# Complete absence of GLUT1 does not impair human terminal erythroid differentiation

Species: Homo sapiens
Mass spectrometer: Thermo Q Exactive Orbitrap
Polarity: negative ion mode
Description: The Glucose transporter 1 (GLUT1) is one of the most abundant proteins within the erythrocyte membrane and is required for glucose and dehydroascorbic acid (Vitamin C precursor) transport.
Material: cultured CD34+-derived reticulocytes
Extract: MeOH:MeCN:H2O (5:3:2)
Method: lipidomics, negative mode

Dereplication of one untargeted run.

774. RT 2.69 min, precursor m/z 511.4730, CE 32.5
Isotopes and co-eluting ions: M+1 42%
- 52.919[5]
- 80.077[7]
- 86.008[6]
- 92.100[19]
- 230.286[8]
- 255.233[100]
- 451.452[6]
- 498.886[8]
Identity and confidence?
Composition C32H63O4-; not identified further.
Peak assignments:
- 255.233 C16H31O2-

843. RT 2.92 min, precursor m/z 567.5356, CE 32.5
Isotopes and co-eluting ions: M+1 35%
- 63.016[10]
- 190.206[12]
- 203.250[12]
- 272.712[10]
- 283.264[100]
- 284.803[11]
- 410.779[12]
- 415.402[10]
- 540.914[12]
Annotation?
Composition C36H71O4-; not identified further.
Peak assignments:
- 283.264 C18H35O2-

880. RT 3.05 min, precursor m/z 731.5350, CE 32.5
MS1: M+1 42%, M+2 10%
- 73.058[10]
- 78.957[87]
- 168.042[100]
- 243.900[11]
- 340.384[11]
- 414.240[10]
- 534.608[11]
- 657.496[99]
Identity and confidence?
C39H76N2O8P-; most likely C37H73N2O6P as [M+CH3COO]-. No structure assigned.
Peak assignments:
- 168.042 C4H11NO4P-
- 414.240 C21H37NO5P-
- 657.496 C36H70N2O6P- (loss of C3H6O2)
